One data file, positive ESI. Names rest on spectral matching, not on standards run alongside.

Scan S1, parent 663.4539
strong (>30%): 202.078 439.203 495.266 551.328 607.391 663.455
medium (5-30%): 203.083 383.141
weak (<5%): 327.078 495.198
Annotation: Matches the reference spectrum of Tris(2,4-di-tert-butylphenyl)phosphate. Formula C42H63O4P, ion [M+H]+, structure C(C)(C)(C)c1cc(C(C)(C)C)ccc1OP(=O)(Oc1ccc(C(C)(C)C)cc1C(C)(C)C)Oc1ccc(C(C)(C)C)cc1C(C)(C)C. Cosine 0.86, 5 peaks. tR 791 s.
Peaks: 383.141: C22H24O4P+; 439.203: C26H32O4P+; 495.266: C30H40O4P+; 551.328: C34H48O4P+; 607.391: C38H56O4P+ (loss of C4H8); 663.455: C42H64O4P+ (precursor)

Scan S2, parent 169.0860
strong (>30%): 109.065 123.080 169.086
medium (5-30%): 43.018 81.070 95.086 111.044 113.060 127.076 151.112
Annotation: C9H13O3+; most likely C9H12O3 as [M+H]+. No structure assigned. (p = 0.83). tR 792 s.
Chance of each structure for C9H12O3 [M+H]+: 3-methyl-2-(3-oxobutyl)-2H-furan-5-one, CC(=O)CCC1OC(=O)C=C1C (27%); 3,5-dimethyl-5-(2-oxopropyl)furan-2-one, CC(=O)CC1(C)C=C(C)C(=O)O1 (14%); CC(=O)CCC1=C(C)COC1=O (in silico) (5%); something else (54%)
Peaks: 43.018: C2H3O+; 81.070: C6H9+ (loss of C3H4O3); 95.086: C7H11+ (loss of C2H2O3); 109.065: C7H9O+ (loss of C2H4O2); 111.044: C6H7O2+ (loss of C3H6O); 113.060: C6H9O2+ (loss of C3H4O); 123.080: C8H11O+ (loss of CH2O2); 127.076: C7H11O2+ (loss of C2H2O); 169.086: C9H13O3+ (precursor)

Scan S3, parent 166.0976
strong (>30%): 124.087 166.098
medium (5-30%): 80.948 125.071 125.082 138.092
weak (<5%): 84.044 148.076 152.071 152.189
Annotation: C8H12N3O+; most likely C8H11N3O as [M+H]+. No structure assigned. Likely class: Organonitrogen compounds. (p = 0.98). tR 796 s.
Chance of each structure for C8H11N3O [M+H]+: N-(2,5-dimethylpyrimidin-4-yl)acetamide, CC(=O)Nc1nc(C)ncc1C (in silico) (8%); N-(2,6-dimethylpyrimidin-4-yl)acetamide, CC(=O)Nc1cc(C)nc(C)n1 (in silico) (6%); N-(4,6-dimethylpyrimidin-2-yl)acetamide, CC(=O)Nc1nc(C)cc(C)n1 (6%); something else (80%)
Peaks: 124.087: C6H10N3+ (loss of C2H2O); 125.071: C6H9N2O+ (loss of C2H3N); 166.098: C8H12N3O+ (precursor)

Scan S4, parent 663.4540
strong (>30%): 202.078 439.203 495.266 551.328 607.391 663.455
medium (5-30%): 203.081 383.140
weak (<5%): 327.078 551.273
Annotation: Neutral formula C42H63O4P ([M+H]+); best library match Tris(2,4-di-tert-butylphenyl)phosphate, SMILES CC(C)(C)c1ccc(OP(=O)(Oc2ccc(C(C)(C)C)cc2C(C)(C)C)Oc2ccc(C(C)(C)C)cc2C(C)(C)C)c(C(C)(C)C)c1. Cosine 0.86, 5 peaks. tR 797 s.
Peaks: 383.140: C22H24O4P+; 439.203: C26H32O4P+; 495.266: C30H40O4P+; 551.328: C34H48O4P+; 607.391: C38H56O4P+ (loss of C4H8); 663.455: C42H64O4P+ (precursor)

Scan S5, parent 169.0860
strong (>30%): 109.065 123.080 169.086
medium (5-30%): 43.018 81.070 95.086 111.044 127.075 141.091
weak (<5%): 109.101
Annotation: C9H13O3+; most likely C9H12O3 as [M+H]+. No structure assigned. (p = 0.83). tR 802 s.
Chance of each structure for C9H12O3 [M+H]+: 3-methyl-2-(3-oxobutyl)-2H-furan-5-one, CC(=O)CCC1OC(=O)C=C1C (27%); 3,5-dimethyl-5-(2-oxopropyl)furan-2-one, CC(=O)CC1(C)C=C(C)C(=O)O1 (14%); CC(=O)CCC1=C(C)COC1=O (in silico) (5%); something else (54%)
Peaks: 43.018: C2H3O+; 81.070: C6H9+ (loss of C3H4O3); 95.086: C7H11+ (loss of C2H2O3); 109.065: C7H9O+ (loss of C2H4O2); 111.044: C6H7O2+ (loss of C3H6O); 123.080: C8H11O+ (loss of CH2O2); 127.075: C7H11O2+ (loss of C2H2O); 141.091: C8H13O2+ (loss of CO); 169.086: C9H13O3+ (precursor)

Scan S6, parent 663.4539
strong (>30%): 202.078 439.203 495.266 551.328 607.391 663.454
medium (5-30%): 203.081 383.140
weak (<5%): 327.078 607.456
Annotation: Tentative: Tris(2,4-di-tert-butylphenyl)phosphate (C42H63O4P, [M+H]+), CC(C)(C)c1cc(C(C)(C)C)ccc1OP(=O)(Oc1ccc(C(C)(C)C)cc1C(C)(C)C)Oc1ccc(C(C)(C)C)cc1C(C)(C)C, or a close isomer. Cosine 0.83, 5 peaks. tR 803 s.
Peaks: 383.140: C22H24O4P+; 439.203: C26H32O4P+; 495.266: C30H40O4P+; 551.328: C34H48O4P+; 607.391: C38H56O4P+ (loss of C4H8); 663.454: C42H64O4P+ (precursor)

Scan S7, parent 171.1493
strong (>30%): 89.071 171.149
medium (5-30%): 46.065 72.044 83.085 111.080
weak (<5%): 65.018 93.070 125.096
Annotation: C9H19N2O+; most likely C9H18N2O as [M+H]+. No structure assigned. (p = 0.96). tR 806 s.
Chance of each structure for C9H18N2O [M+H]+: 3-Cyclohexyl-1,1-dimethylurea, CN(C)C(=O)NC1CCCCC1 (44%); something else (56%)
Peaks: 46.065: C2H8N+; 72.044: C3H6NO+ (loss of C6H13N); 83.085: C6H11+ (loss of C3H8N2O); 89.071: C3H9N2O+ (loss of C6H10); 93.070: C7H9+ (loss of C2H10N2O); 111.080: C7H11O+ (loss of C2H8N2); 125.096: C8H13O+ (loss of CH6N2); 171.149: C9H19N2O+ (precursor)

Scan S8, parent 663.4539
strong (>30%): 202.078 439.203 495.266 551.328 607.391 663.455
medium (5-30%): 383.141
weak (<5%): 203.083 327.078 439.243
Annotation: [M+H]+, C42H63O4P, CC(C)(C)c1ccc(OP(=O)(Oc2ccc(C(C)(C)C)cc2C(C)(C)C)Oc2ccc(C(C)(C)C)cc2C(C)(C)C)c(C(C)(C)C)c1, Tris(2,4-di-tert-butylphenyl)phosphate [level 2] Regioisomers cannot be ruled out by MS2. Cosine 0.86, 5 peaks. tR 809 s.
Peaks: 383.141: C22H24O4P+; 439.203: C26H32O4P+; 495.266: C30H40O4P+; 551.328: C34H48O4P+; 607.391: C38H56O4P+ (loss of C4H8); 663.455: C42H64O4P+ (precursor)

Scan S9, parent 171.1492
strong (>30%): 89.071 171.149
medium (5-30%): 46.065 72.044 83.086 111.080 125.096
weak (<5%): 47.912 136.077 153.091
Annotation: C9H19N2O+; most likely C9H18N2O as [M+H]+. No structure assigned. (p = 0.96). tR 813 s.
Chance of each structure for C9H18N2O [M+H]+: 3-Cyclohexyl-1,1-dimethylurea, CN(C)C(=O)NC1CCCCC1 (44%); something else (56%)
Peaks: 46.065: C2H8N+; 72.044: C3H6NO+ (loss of C6H13N); 83.086: C6H11+ (loss of C3H8N2O); 89.071: C3H9N2O+ (loss of C6H10); 111.080: C7H11O+ (loss of C2H8N2); 125.096: C8H13O+ (loss of CH6N2); 171.149: C9H19N2O+ (precursor)

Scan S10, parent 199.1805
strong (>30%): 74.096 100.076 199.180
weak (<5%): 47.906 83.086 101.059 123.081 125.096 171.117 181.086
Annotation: C11H23N2O+; most likely C11H22N2O as [M+H]+. No structure assigned. (p = 0.94). tR 814 s.
Chance of each structure for C11H22N2O [M+H]+: 3-cyclohexyl-1,1-diethylurea, CCN(CC)C(=O)NC1CCCCC1 (24%); 3-(cyclopentylmethyl)-1,1-diethylurea, CCN(CC)C(=O)NCC1CCCC1 (6%); something else (70%)
Peaks: 74.096: C4H12N+; 83.086: C6H11+; 100.076: C5H10NO+ (loss of C6H13N); 199.180: C11H23N2O+ (precursor)

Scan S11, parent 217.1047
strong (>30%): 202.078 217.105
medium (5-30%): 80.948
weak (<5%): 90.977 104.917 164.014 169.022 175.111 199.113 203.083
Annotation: Not annotated. tR 815 s.

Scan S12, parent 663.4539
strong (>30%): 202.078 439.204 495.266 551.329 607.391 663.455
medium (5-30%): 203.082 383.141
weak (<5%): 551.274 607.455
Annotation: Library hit: Tris(2,4-di-tert-butylphenyl)phosphate; C42H63O4P; [M+H]+; CC(C)(C)c1ccc(OP(=O)(Oc2ccc(C(C)(C)C)cc2C(C)(C)C)Oc2ccc(C(C)(C)C)cc2C(C)(C)C)c(C(C)(C)C)c1. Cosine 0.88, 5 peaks. tR 815 s.
Peaks: 383.141: C22H24O4P+; 439.204: C26H32O4P+; 495.266: C30H40O4P+; 551.329: C34H48O4P+; 607.391: C38H56O4P+ (loss of C4H8); 663.455: C42H64O4P+ (precursor)

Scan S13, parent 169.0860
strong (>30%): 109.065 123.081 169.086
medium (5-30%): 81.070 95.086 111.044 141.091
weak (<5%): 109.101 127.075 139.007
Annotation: C9H13O3+; most likely C9H12O3 as [M+H]+. No structure assigned. (p = 0.94). tR 816 s.
Chance of each structure for C9H12O3 [M+H]+: 3-methyl-2-(3-oxobutyl)-2H-furan-5-one, CC(=O)CCC1OC(=O)C=C1C (22%); 3,5-dimethyl-5-(2-oxopropyl)furan-2-one, CC(=O)CC1(C)C=C(C)C(=O)O1 (10%); CC(=O)CCC1=C(C)COC1=O (in silico) (5%); something else (63%)
Peaks: 81.070: C6H9+ (loss of C3H4O3); 95.086: C7H11+ (loss of C2H2O3); 109.065: C7H9O+ (loss of C2H4O2); 111.044: C6H7O2+ (loss of C3H6O); 123.081: C8H11O+ (loss of CH2O2); 127.075: C7H11O2+ (loss of C2H2O); 141.091: C8H13O2+ (loss of CO); 169.086: C9H13O3+ (precursor)

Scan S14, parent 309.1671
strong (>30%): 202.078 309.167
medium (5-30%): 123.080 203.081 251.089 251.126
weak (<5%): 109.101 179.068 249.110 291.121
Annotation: Not annotated. tR 819 s.

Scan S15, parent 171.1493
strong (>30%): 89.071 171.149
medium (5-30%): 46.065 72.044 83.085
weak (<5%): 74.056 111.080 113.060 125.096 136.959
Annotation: C9H19N2O+; most likely C9H18N2O as [M+H]+. No structure assigned. (p = 0.94). tR 820 s.
Chance of each structure for C9H18N2O [M+H]+: 3-Cyclohexyl-1,1-dimethylurea, CN(C)C(=O)NC1CCCCC1 (43%); something else (57%)
Peaks: 46.065: C2H8N+; 72.044: C3H6NO+ (loss of C6H13N); 83.085: C6H11+ (loss of C3H8N2O); 89.071: C3H9N2O+ (loss of C6H10); 111.080: C7H11O+ (loss of C2H8N2); 125.096: C8H13O+ (loss of CH6N2); 171.149: C9H19N2O+ (precursor)

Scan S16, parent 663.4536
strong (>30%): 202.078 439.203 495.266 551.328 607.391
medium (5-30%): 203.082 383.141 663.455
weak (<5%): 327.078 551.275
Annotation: Level 2: Tris(2,4-di-tert-butylphenyl)phosphate | C42H63O4P | [M+H]+ | CC(C)(C)c1ccc(OP(=O)(Oc2ccc(C(C)(C)C)cc2C(C)(C)C)Oc2ccc(C(C)(C)C)cc2C(C)(C)C)c(C(C)(C)C)c1 No standard was run, so an isomer is possible. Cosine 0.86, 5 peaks. tR 821 s.
Peaks: 383.141: C22H24O4P+; 439.203: C26H32O4P+; 495.266: C30H40O4P+; 551.328: C34H48O4P+; 607.391: C38H56O4P+ (loss of C4H8); 663.455: C42H64O4P+ (precursor)

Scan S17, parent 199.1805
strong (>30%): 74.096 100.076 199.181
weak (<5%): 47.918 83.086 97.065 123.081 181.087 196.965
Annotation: C11H23N2O+; most likely C11H22N2O as [M+H]+. No structure assigned. (p = 0.95). tR 827 s.
Chance of each structure for C11H22N2O [M+H]+: 3-cyclohexyl-1,1-diethylurea, CCN(CC)C(=O)NC1CCCCC1 (25%); 3-(cyclopentylmethyl)-1,1-diethylurea, CCN(CC)C(=O)NCC1CCCC1 (6%); something else (69%)
Peaks: 74.096: C4H12N+; 83.086: C6H11+; 97.065: C6H9O+; 100.076: C5H10NO+ (loss of C6H13N); 199.181: C11H23N2O+ (precursor)

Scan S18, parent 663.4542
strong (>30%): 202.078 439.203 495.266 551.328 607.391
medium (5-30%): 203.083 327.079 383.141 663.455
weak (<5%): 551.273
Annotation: Formula C42H63O4P, ion [M+H]+. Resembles Tris(2,4-di-tert-butylphenyl)phosphate (CC(C)(C)c1ccc(OP(=O)(Oc2ccc(C(C)(C)C)cc2C(C)(C)C)Oc2ccc(C(C)(C)C)cc2C(C)(C)C)c(C(C)(C)C)c1) but not peak for peak; possibly an isomer. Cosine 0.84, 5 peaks. tR 827 s.
Peaks: 383.141: C22H24O4P+; 439.203: C26H32O4P+; 495.266: C30H40O4P+; 551.328: C34H48O4P+; 607.391: C38H56O4P+ (loss of C4H8); 663.455: C42H64O4P+ (precursor)

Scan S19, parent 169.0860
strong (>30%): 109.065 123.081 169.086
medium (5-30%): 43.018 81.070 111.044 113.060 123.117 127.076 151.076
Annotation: C9H13O3+; most likely C9H12O3 as [M+H]+. No structure assigned. (p = 0.83). tR 831 s.
Chance of each structure for C9H12O3 [M+H]+: 3-methyl-2-(3-oxobutyl)-2H-furan-5-one, CC(=O)CCC1OC(=O)C=C1C (27%); 3,5-dimethyl-5-(2-oxopropyl)furan-2-one, CC(=O)CC1(C)C=C(C)C(=O)O1 (14%); CC(=O)CCC1=C(C)COC1=O (in silico) (5%); something else (54%)
Peaks: 43.018: C2H3O+; 81.070: C6H9+ (loss of C3H4O3); 109.065: C7H9O+ (loss of C2H4O2); 111.044: C6H7O2+ (loss of C3H6O); 113.060: C6H9O2+ (loss of C3H4O); 123.081: C8H11O+ (loss of CH2O2); 127.076: C7H11O2+ (loss of C2H2O); 151.076: C9H11O2+ (loss of H2O); 169.086: C9H13O3+ (precursor)

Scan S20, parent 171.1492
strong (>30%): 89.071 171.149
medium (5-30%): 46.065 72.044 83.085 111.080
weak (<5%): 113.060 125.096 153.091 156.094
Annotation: C9H19N2O+; most likely C9H18N2O as [M+H]+. No structure assigned. (p = 0.95). tR 832 s.
Chance of each structure for C9H18N2O [M+H]+: 3-Cyclohexyl-1,1-dimethylurea, CN(C)C(=O)NC1CCCCC1 (43%); something else (57%)
Peaks: 46.065: C2H8N+; 72.044: C3H6NO+ (loss of C6H13N); 83.085: C6H11+ (loss of C3H8N2O); 89.071: C3H9N2O+ (loss of C6H10); 111.080: C7H11O+ (loss of C2H8N2); 125.096: C8H13O+ (loss of CH6N2); 171.149: C9H19N2O+ (precursor)

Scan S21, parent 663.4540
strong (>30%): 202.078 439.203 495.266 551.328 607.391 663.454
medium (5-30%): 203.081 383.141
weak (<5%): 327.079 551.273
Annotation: Formula C42H63O4P, ion [M+H]+. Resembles Tris(2,4-di-tert-butylphenyl)phosphate (O(c1ccc(C(C)(C)C)cc1C(C)(C)C)P(=O)(Oc1ccc(C(C)(C)C)cc1C(C)(C)C)Oc1ccc(C(C)(C)C)cc1C(C)(C)C) but not peak for peak; possibly an isomer. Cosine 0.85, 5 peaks. tR 833 s.
Peaks: 383.141: C22H24O4P+; 439.203: C26H32O4P+; 495.266: C30H40O4P+; 551.328: C34H48O4P+; 607.391: C38H56O4P+ (loss of C4H8); 663.454: C42H64O4P+ (precursor)

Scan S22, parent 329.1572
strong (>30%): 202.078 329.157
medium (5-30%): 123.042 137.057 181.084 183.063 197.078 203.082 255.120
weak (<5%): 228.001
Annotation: Unassigned. tR 837 s.

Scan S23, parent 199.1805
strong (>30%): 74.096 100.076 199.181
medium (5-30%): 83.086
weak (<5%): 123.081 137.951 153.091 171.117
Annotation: C11H23N2O+; most likely C11H22N2O as [M+H]+. No structure assigned. Likely class: Organic carbonic acids and derivatives. (p = 0.96). tR 837 s.
Chance of each structure for C11H22N2O [M+H]+: 3-cyclohexyl-1,1-diethylurea, CCN(CC)C(=O)NC1CCCCC1 (25%); 3-(cyclopentylmethyl)-1,1-diethylurea, CCN(CC)C(=O)NCC1CCCC1 (6%); something else (69%)
Peaks: 74.096: C4H12N+; 83.086: C6H11+; 100.076: C5H10NO+ (loss of C6H13N); 199.181: C11H23N2O+ (precursor)

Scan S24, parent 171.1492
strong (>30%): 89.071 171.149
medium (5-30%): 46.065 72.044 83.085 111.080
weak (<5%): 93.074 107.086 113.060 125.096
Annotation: C9H19N2O+; most likely C9H18N2O as [M+H]+. No structure assigned. (p = 0.96). tR 839 s.
Chance of each structure for C9H18N2O [M+H]+: 3-Cyclohexyl-1,1-dimethylurea, CN(C)C(=O)NC1CCCCC1 (43%); something else (57%)
Peaks: 46.065: C2H8N+; 72.044: C3H6NO+ (loss of C6H13N); 83.085: C6H11+ (loss of C3H8N2O); 89.071: C3H9N2O+ (loss of C6H10); 107.086: C8H11+ (loss of CH8N2O); 111.080: C7H11O+ (loss of C2H8N2); 125.096: C8H13O+ (loss of CH6N2); 171.149: C9H19N2O+ (precursor)

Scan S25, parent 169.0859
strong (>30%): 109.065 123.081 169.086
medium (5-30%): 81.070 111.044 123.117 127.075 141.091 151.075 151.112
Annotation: C9H13O3+; most likely C9H12O3 as [M+H]+. No structure assigned. (p = 0.84). tR 839 s.
Chance of each structure for C9H12O3 [M+H]+: 3-methyl-2-(3-oxobutyl)-2H-furan-5-one, CC(=O)CCC1OC(=O)C=C1C (11%); 3,5-dimethyl-5-(2-oxopropyl)furan-2-one, CC(=O)CC1(C)C=C(C)C(=O)O1 (4%); 8-oxaspiro[4.5]decane-7,9-dione, O=C1CC2(CCCC2)CC(=O)O1 (3%); something else (82%)
Peaks: 81.070: C6H9+ (loss of C3H4O3); 109.065: C7H9O+ (loss of C2H4O2); 111.044: C6H7O2+ (loss of C3H6O); 123.081: C8H11O+ (loss of CH2O2); 127.075: C7H11O2+ (loss of C2H2O); 141.091: C8H13O2+ (loss of CO); 151.075: C9H11O2+ (loss of H2O); 169.086: C9H13O3+ (precursor)

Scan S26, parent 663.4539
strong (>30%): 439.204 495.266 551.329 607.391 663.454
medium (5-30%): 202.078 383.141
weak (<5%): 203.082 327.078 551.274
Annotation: Neutral formula C42H63O4P ([M+H]+); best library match Tris(2,4-di-tert-butylphenyl)phosphate, SMILES c1cc(C(C)(C)C)cc(C(C)(C)C)c1OP(=O)(Oc1ccc(C(C)(C)C)cc1C(C)(C)C)Oc1ccc(C(C)(C)C)cc1C(C)(C)C. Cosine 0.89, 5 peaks. tR 839 s.
Peaks: 383.141: C22H24O4P+; 439.204: C26H32O4P+; 495.266: C30H40O4P+; 551.329: C34H48O4P+; 607.391: C38H56O4P+ (loss of C4H8); 663.454: C42H64O4P+ (precursor)

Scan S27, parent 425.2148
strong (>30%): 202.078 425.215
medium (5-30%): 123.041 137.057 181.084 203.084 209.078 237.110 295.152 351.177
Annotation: C20H34NaO8+; most likely C20H34O8 as [M+Na]+. No structure assigned. (p = 0.95). tR 840 s.
Peaks: 123.041: C5H8NaO2+; 137.057: C6H10NaO2+; 181.084: C8H14NaO3+; 209.078: C9H14NaO4+; 237.110: C11H18NaO4+; 295.152: C14H24NaO5+; 351.177: C17H28NaO6+ (loss of C3H6O2); 425.215: C20H34NaO8+ (precursor)

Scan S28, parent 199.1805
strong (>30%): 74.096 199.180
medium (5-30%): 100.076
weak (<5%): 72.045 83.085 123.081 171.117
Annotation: C11H23N2O+; most likely C11H22N2O as [M+H]+. No structure assigned. (p = 0.96). tR 843 s.
Chance of each structure for C11H22N2O [M+H]+: 3-cyclohexyl-1,1-diethylurea, CCN(CC)C(=O)NC1CCCCC1 (20%); something else (80%)
Peaks: 74.096: C4H12N+; 100.076: C5H10NO+ (loss of C6H13N); 199.180: C11H23N2O+ (precursor)

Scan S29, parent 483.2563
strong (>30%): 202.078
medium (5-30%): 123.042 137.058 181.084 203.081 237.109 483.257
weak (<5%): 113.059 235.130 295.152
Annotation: No confident match or formula. tR 845 s.

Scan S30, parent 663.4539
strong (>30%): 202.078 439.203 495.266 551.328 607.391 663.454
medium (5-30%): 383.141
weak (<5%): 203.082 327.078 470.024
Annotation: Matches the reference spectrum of Tris(2,4-di-tert-butylphenyl)phosphate. Formula C42H63O4P, ion [M+H]+, structure CC(C)(C)c1ccc(OP(=O)(Oc2ccc(C(C)(C)C)cc2C(C)(C)C)Oc2ccc(C(C)(C)C)cc2C(C)(C)C)c(C(C)(C)C)c1. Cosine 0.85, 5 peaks. tR 845 s.
Peaks: 383.141: C22H24O4P+; 439.203: C26H32O4P+; 495.266: C30H40O4P+; 551.328: C34H48O4P+; 607.391: C38H56O4P+ (loss of C4H8); 663.454: C42H64O4P+ (precursor)

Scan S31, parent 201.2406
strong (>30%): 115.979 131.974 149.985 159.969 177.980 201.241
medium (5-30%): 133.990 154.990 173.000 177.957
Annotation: Unknown. tR 853 s.

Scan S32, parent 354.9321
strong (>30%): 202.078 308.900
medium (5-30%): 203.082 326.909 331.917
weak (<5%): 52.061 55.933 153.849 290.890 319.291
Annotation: No confident match or formula. tR 857 s.

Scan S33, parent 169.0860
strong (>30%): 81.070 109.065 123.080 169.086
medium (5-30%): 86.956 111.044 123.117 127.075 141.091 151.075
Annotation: C9H13O3+; most likely C9H12O3 as [M+H]+. No structure assigned. (p = 0.81). tR 859 s.
Chance of each structure for C9H12O3 [M+H]+: 3-methyl-2-(3-oxobutyl)-2H-furan-5-one, CC(=O)CCC1OC(=O)C=C1C (27%); 3,5-dimethyl-5-(2-oxopropyl)furan-2-one, CC(=O)CC1(C)C=C(C)C(=O)O1 (14%); CC(=O)CCC1=C(C)COC1=O (in silico) (5%); something else (54%)
Peaks: 81.070: C6H9+ (loss of C3H4O3); 109.065: C7H9O+ (loss of C2H4O2); 111.044: C6H7O2+ (loss of C3H6O); 123.080: C8H11O+ (loss of CH2O2); 127.075: C7H11O2+ (loss of C2H2O); 141.091: C8H13O2+ (loss of CO); 151.075: C9H11O2+ (loss of H2O); 169.086: C9H13O3+ (precursor)

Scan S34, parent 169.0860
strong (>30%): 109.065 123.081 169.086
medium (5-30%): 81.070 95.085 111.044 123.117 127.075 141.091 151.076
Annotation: C9H13O3+; most likely C9H12O3 as [M+H]+. No structure assigned. (p = 0.82). tR 865 s.
Chance of each structure for C9H12O3 [M+H]+: 3-methyl-2-(3-oxobutyl)-2H-furan-5-one, CC(=O)CCC1OC(=O)C=C1C (27%); 3,5-dimethyl-5-(2-oxopropyl)furan-2-one, CC(=O)CC1(C)C=C(C)C(=O)O1 (14%); CC(=O)CCC1=C(C)COC1=O (in silico) (5%); something else (54%)
Peaks: 81.070: C6H9+ (loss of C3H4O3); 95.085: C7H11+ (loss of C2H2O3); 109.065: C7H9O+ (loss of C2H4O2); 111.044: C6H7O2+ (loss of C3H6O); 123.081: C8H11O+ (loss of CH2O2); 127.075: C7H11O2+ (loss of C2H2O); 141.091: C8H13O2+ (loss of CO); 151.076: C9H11O2+ (loss of H2O); 169.086: C9H13O3+ (precursor)

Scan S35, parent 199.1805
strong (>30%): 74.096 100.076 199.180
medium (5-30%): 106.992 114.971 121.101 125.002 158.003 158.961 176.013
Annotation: C11H23N2O+; most likely C11H22N2O as [M+H]+. No structure assigned. (p = 0.96). tR 867 s.
Chance of each structure for C11H22N2O [M+H]+: 3-cyclohexyl-1,1-diethylurea, CCN(CC)C(=O)NC1CCCCC1 (31%); something else (69%)
Peaks: 74.096: C4H12N+; 100.076: C5H10NO+ (loss of C6H13N); 121.101: C9H13+ (loss of C2H10N2O); 199.180: C11H23N2O+ (precursor)

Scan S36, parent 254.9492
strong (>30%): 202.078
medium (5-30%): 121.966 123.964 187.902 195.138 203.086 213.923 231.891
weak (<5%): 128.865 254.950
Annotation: Unknown. tR 869 s.

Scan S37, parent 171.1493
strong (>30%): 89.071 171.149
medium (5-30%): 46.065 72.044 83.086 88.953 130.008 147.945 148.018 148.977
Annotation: C9H19N2O+; most likely C9H18N2O as [M+H]+. No structure assigned. (p = 0.96). tR 871 s.
Chance of each structure for C9H18N2O [M+H]+: 3-Cyclohexyl-1,1-dimethylurea, CN(C)C(=O)NC1CCCCC1 (44%); something else (56%)
Peaks: 46.065: C2H8N+; 72.044: C3H6NO+ (loss of C6H13N); 83.086: C6H11+ (loss of C3H8N2O); 89.071: C3H9N2O+ (loss of C6H10); 171.149: C9H19N2O+ (precursor)

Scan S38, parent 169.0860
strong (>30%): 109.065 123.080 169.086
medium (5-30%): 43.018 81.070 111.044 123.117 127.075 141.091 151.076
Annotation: C9H13O3+; most likely C9H12O3 as [M+H]+. No structure assigned. (p = 0.81). tR 871 s.
Chance of each structure for C9H12O3 [M+H]+: 3-methyl-2-(3-oxobutyl)-2H-furan-5-one, CC(=O)CCC1OC(=O)C=C1C (27%); 3,5-dimethyl-5-(2-oxopropyl)furan-2-one, CC(=O)CC1(C)C=C(C)C(=O)O1 (14%); CC(=O)CCC1=C(C)COC1=O (in silico) (5%); something else (54%)
Peaks: 43.018: C2H3O+; 81.070: C6H9+ (loss of C3H4O3); 109.065: C7H9O+ (loss of C2H4O2); 111.044: C6H7O2+ (loss of C3H6O); 123.080: C8H11O+ (loss of CH2O2); 127.075: C7H11O2+ (loss of C2H2O); 141.091: C8H13O2+ (loss of CO); 151.076: C9H11O2+ (loss of H2O); 169.086: C9H13O3+ (precursor)

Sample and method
Listed for the study as a whole: Synechococcus, environmental samples
Mass spectrometer: Orbitrap Exploris 480
Method: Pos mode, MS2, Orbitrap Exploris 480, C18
Material: marine DOM extract only
Dataset: DOM Interlab Ring Trial LCMS - Lab 26
Repository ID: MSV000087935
